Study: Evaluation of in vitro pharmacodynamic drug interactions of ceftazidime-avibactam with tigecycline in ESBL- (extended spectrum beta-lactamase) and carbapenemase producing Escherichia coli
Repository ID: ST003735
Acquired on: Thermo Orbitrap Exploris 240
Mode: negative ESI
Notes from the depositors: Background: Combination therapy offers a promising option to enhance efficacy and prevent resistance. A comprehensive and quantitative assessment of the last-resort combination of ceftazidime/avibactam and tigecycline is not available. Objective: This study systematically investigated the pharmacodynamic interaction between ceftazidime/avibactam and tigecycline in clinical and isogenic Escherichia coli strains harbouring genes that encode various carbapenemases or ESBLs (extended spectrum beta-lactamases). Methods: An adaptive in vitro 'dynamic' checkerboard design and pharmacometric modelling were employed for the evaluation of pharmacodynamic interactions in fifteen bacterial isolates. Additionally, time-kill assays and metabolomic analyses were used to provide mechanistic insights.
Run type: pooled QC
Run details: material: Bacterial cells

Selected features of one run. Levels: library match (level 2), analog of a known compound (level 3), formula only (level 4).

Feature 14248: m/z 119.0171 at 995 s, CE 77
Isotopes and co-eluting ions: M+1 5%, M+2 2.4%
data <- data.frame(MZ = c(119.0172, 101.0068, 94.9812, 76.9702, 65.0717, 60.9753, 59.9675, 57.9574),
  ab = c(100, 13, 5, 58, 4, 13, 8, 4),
  ion = c("C4H7O2S- (precursor)", "C4H5OS- (H2O lost)", NA, "CHO2S- (C3H6 lost)", NA, "CHOS- (C3H6O lost)", NA, NA))
Interpretation: Tentative composition C4H7O2S-. (p = 0.51)

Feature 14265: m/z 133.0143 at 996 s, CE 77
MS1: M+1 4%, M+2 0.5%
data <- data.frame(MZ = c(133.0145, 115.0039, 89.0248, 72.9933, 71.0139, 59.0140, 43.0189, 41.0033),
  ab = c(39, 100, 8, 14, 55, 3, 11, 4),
  ion = c("C4H5O5- (precursor)", "C4H3O4- (H2O lost)", "C3H5O3- (CO2 lost)", "C2HO3- (C2H4O2 lost)", "C3H3O2- (CH2O3 lost)", "C2H3O2- acetate or sugar cross-ring ion", "C2H3O- (C2H2O4 lost)", "C2HO- (C2H4O4 lost)"))
Interpretation: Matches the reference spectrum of Malic acid. Formula C4H6O5, ion [M-H]-, structure O=C(O)CC(O)C(=O)O.

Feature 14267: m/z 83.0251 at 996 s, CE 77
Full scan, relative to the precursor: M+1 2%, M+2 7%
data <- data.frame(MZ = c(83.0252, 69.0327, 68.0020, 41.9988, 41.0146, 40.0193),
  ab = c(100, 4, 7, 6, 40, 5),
  ion = c("C3H3N2O- (precursor)", NA, "C2N2O-•", "CNO- (C2H3N lost)", NA, "C2H2N- (HNCO lost)"))
Interpretation: C3H3N2O-; most likely C3H4N2O as [M-H]-. No structure assigned. (p = 0.96).
Ranked candidates for C3H4N2O [M-H]-: N-cyanoacetamide, CC(=O)NC#N, p=31%; not listed, p=69%

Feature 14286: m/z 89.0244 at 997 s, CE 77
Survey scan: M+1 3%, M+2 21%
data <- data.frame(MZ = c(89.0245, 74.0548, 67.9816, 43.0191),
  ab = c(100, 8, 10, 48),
  ion = c("C3H5O3- (precursor)", NA, NA, "C2H3O- (CH2O2 lost)"))
Interpretation: Ion formula C3H5O3-; adduct and structure open. (p = 1.00)

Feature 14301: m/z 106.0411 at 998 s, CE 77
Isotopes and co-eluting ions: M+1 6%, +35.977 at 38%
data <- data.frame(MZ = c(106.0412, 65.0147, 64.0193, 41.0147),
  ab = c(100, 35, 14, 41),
  ion = c("C5H4N3- (precursor)", "C3HN2- (C2H3N lost)", "C4H2N- (CH2N2 lost)", NA))
Interpretation: Ion formula C5H4N3-; adduct and structure open. (p = 1.00)

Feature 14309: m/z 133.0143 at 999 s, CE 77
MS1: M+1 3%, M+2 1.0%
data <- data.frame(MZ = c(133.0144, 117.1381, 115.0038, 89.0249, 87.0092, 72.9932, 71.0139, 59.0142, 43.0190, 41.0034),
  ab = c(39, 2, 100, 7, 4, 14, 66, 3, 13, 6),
  ion = c("C4H5O5- (precursor)", NA, "C4H3O4- (H2O lost)", "C3H5O3- (CO2 lost)", "C3H3O3- (CH2O2 lost)", "C2HO3- (C2H4O2 lost)", "C3H3O2- (CH2O3 lost)", "C2H3O2- acetate or sugar cross-ring ion", "C2H3O- (C2H2O4 lost)", "C2HO- (C2H4O4 lost)"))
Interpretation: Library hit: Malic acid; C4H6O5; [M-H]-; O=C(O)CC(O)C(=O)O.

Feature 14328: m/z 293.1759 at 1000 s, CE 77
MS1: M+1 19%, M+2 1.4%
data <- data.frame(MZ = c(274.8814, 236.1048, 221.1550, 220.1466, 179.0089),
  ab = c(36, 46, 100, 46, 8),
  ion = c(NA, "C13H16O4-•", "C14H21O2- (C3H4O2 lost)", "C14H20O2-•", NA))
Interpretation: Ion formula C17H25O4-; adduct and structure open. (p = 1.00)

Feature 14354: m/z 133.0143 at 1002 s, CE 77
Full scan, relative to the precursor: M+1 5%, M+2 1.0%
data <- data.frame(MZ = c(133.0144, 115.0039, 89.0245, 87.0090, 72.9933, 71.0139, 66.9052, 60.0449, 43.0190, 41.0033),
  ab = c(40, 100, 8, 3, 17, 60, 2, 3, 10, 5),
  ion = c("C4H5O5- (precursor)", "C4H3O4- (H2O lost)", "C3H5O3- (CO2 lost)", "C3H3O3- (CH2O2 lost)", "C2HO3- (C2H4O2 lost)", "C3H3O2- (CH2O3 lost)", NA, NA, "C2H3O- (C2H2O4 lost)", "C2HO- (C2H4O4 lost)"))
Interpretation: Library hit: Malic acid; C4H6O5; [M-H]-; O=C(O)CC(O)C(=O)O.

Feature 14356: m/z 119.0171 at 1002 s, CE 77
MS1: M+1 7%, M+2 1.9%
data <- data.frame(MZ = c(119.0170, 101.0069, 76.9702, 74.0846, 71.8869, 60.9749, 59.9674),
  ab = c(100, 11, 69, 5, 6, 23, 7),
  ion = c("C4H7O2S- (precursor)", "C4H5OS- (H2O lost)", "CHO2S- (C3H6 lost)", NA, NA, "CHOS- (C3H6O lost)", NA))
Interpretation: Tentative composition C4H7O2S-. (p = 0.51)

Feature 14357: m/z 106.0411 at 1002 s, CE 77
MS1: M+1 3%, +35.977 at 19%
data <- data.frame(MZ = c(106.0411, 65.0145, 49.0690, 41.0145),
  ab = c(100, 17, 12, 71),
  ion = c("C5H4N3- (precursor)", "C3HN2- (C2H3N lost)", NA, NA))
Interpretation: C5H4N3-; most likely C5H5N3 as [M-H]-. No structure assigned. (p = 0.94)

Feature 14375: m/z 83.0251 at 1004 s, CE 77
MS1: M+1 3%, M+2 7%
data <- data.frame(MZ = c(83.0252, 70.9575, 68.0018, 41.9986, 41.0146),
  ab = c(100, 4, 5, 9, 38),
  ion = c("C3H3N2O- (precursor)", NA, "C2N2O-•", "CNO- (C2H3N lost)", NA))
Interpretation: C3H3N2O-; most likely C3H4N2O as [M-H]-. No structure assigned. (p = 0.99).
Ranked candidates for C3H4N2O [M-H]-: N-cyanoacetamide, CC(=O)NC#N, p=37%; not listed, p=63%

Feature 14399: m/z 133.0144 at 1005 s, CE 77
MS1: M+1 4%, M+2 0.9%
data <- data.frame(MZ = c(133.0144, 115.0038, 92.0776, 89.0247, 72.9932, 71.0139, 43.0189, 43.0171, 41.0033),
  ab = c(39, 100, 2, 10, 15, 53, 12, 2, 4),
  ion = c("C4H5O5- (precursor)", "C4H3O4- (H2O lost)", NA, "C3H5O3- (CO2 lost)", "C2HO3- (C2H4O2 lost)", "C3H3O2- (CH2O3 lost)", "C2H3O- (C2H2O4 lost)", NA, "C2HO- (C2H4O4 lost)"))
Interpretation: Malic acid, C4H6O5, [M-H]-, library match (level 2). SMILES O=C(O)CC(O)C(=O)O

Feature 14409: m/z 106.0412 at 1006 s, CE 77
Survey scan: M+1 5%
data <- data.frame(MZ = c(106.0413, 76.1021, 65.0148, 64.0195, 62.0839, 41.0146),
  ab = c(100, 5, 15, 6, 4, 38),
  ion = c("C5H4N3- (precursor)", NA, "C3HN2- (C2H3N lost)", "C4H2N- (CH2N2 lost)", NA, NA))
Interpretation: C5H4N3-; most likely C5H5N3 as [M-H]-. No structure assigned. (p = 0.89).
Ranked candidates for C5H5N3 [M-H]-: 5-ethynyl-1H-imidazol-2-amine, C#Cc1cnc(N)[nH]1, p=10%; CC(CC#N)=NC#N (in silico), p=4%; not listed, p=86%

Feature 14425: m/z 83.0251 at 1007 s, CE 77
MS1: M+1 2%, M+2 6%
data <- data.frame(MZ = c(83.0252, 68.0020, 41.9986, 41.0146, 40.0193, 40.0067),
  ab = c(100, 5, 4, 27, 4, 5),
  ion = c("C3H3N2O- (precursor)", "C2N2O-•", "CNO- (C2H3N lost)", NA, "C2H2N- (HNCO lost)", NA))
Interpretation: C3H3N2O-; most likely C3H4N2O as [M-H]-. No structure assigned. (p = 0.97).
Ranked candidates for C3H4N2O [M-H]-: N-cyanoacetamide, CC(=O)NC#N, p=43%; not listed, p=57%

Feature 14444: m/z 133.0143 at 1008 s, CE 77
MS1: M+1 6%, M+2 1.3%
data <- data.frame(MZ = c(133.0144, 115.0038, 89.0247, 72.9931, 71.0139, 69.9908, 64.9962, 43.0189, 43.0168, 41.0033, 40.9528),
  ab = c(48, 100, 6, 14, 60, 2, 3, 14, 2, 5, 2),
  ion = c("C4H5O5- (precursor)", "C4H3O4- (H2O lost)", "C3H5O3- (CO2 lost)", "C2HO3- (C2H4O2 lost)", "C3H3O2- (CH2O3 lost)", NA, NA, "C2H3O- (C2H2O4 lost)", NA, "C2HO- (C2H4O4 lost)", NA))
Interpretation: C4H6O5, seen as [M-H]-. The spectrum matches Malic acid, OC(=O)CC(O)C(=O)O (MSI level 2).

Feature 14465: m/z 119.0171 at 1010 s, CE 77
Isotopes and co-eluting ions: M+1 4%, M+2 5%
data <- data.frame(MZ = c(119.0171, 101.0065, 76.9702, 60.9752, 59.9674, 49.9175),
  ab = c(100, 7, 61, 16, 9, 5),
  ion = c("C4H7O2S- (precursor)", "C4H5OS- (H2O lost)", "CHO2S- (C3H6 lost)", "CHOS- (C3H6O lost)", NA, NA))
Interpretation: Tentative composition C4H7O2S-. (p = 0.51)

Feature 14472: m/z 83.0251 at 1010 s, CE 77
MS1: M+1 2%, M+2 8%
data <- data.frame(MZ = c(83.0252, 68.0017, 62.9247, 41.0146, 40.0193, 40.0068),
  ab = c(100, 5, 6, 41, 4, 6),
  ion = c("C3H3N2O- (precursor)", "C2N2O-•", NA, NA, "C2H2N- (HNCO lost)", NA))
Interpretation: C3H3N2O-; most likely C3H4N2O as [M-H]-. No structure assigned. (p = 0.98).
Ranked candidates for C3H4N2O [M-H]-: N-cyanoacetamide, CC(=O)NC#N, p=43%; not listed, p=57%

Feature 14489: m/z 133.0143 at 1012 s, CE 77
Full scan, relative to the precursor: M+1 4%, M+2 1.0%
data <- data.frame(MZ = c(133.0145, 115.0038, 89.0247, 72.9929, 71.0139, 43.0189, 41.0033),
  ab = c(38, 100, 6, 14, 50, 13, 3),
  ion = c("C4H5O5- (precursor)", "C4H3O4- (H2O lost)", "C3H5O3- (CO2 lost)", "C2HO3- (C2H4O2 lost)", "C3H3O2- (CH2O3 lost)", "C2H3O- (C2H2O4 lost)", "C2HO- (C2H4O4 lost)"))
Interpretation: Neutral formula C4H6O5 ([M-H]-); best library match Malic acid, SMILES O=C(O)CC(O)C(=O)O.
